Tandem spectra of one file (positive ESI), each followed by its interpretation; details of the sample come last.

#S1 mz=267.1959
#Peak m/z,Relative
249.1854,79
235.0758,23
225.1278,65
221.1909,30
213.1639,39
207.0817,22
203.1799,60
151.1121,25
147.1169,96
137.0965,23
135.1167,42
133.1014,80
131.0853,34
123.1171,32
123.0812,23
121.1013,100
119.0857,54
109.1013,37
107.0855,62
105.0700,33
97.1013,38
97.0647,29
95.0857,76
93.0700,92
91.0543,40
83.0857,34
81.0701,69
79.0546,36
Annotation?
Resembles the [M+H-2H2O]+ spectrum of FA 18:2;O3 (m/z 293.2111); the precursor differs by -C2H2. Ion formula C16H27O3+. The formula is firmer than the structure. Retention time: 9.8 min.
Assigned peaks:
- 249.1854 C16H25O2+ (H2O lost)
- 221.1909 C15H25O+ (CH2O2 lost)
- 213.1639 C16H21+ (3 H2O lost)
- 203.1799 C15H23+ (CH2O2 + H2O lost)
- 151.1121 C10H15O+ (C6H12O2 lost)
- 147.1169 C11H15+ (C5H12O3 lost)
- 137.0965 C9H13O+ (C7H14O2 lost)
- 135.1167 C10H15+ (C6H12O3 lost)
- 133.1014 C10H13+ (C6H14O3 lost)
- 131.0853 C10H11+ (C6H16O3 lost)
- 123.1171 C9H15+ (C7H12O3 lost)
- 123.0812 C8H11O+ (C8H16O2 lost)
- 121.1013 C9H13+ (C7H14O3 lost)
- 119.0857 C9H11+ (C7H16O3 lost)
- 109.1013 C8H13+ (C8H14O3 lost)
- 107.0855 C8H11+ (C8H16O3 lost)
- 105.0700 C8H9+ (C8H18O3 lost)
- 97.1013 C7H13+ (C9H14O3 lost)
- 97.0647 C6H9O+ (C10H18O2 lost)
- 95.0857 C7H11+ (C9H16O3 lost)
- 93.0700 C7H9+ (C9H18O3 lost)
- 91.0543 C7H7+ (C9H20O3 lost)
- 83.0857 C6H11+ (C10H16O3 lost)
- 81.0701 C6H9+ (C10H18O3 lost)
- 79.0546 C6H7+ (C10H20O3 lost)

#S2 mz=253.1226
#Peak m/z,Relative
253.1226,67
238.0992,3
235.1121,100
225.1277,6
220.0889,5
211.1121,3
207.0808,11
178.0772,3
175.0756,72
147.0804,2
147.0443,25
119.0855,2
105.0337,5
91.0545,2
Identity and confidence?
Likely formula C17H16O2 ([M+H]+, ion C17H17O2+). Retention time: 9.8 min.
Assigned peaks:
- 253.1226 C17H17O2+ (precursor)
- 235.1121 C17H15O+ (H2O lost)
- 225.1277 C16H17O+ (CO lost)
- 207.0808 C15H11O+ (C2H6O lost)
- 175.0756 C11H11O2+ (C6H6 lost)
- 147.0443 C9H7O2+ (C8H10 lost)
- 105.0337 C7H5O+ (C10H12O lost)

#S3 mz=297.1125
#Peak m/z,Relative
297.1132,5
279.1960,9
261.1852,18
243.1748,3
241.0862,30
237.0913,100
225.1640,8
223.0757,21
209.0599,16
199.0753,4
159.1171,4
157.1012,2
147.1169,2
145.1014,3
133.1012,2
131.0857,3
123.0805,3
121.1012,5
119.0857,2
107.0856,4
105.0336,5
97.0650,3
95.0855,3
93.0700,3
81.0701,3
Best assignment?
Composition C18H17O4+; not identified further. Retention time: 9.8 min.
Assigned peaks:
- 297.1132 C18H17O4+ (precursor)
- 241.0862 C15H13O3+ (C3H4O lost)
- 237.0913 C16H13O2+ (C2H4O2 lost)
- 223.0757 C15H11O2+ (C3H6O2 lost)
- 209.0599 C14H9O2+ (C4H8O2 lost)
- 105.0336 C7H5O+ (C11H12O3 lost)

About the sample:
Source given for the study: environmental samples
MS platform: Q Exactive
Study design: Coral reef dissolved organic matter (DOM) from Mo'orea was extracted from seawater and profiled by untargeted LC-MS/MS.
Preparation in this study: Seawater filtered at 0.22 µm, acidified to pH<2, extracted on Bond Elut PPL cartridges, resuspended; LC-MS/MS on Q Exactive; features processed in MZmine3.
Material: seawater DOM (PPL extract)
Setting: coral reef, Mo'orea
Method: Q Exactive LC-MS/MS, PPL extract
Study: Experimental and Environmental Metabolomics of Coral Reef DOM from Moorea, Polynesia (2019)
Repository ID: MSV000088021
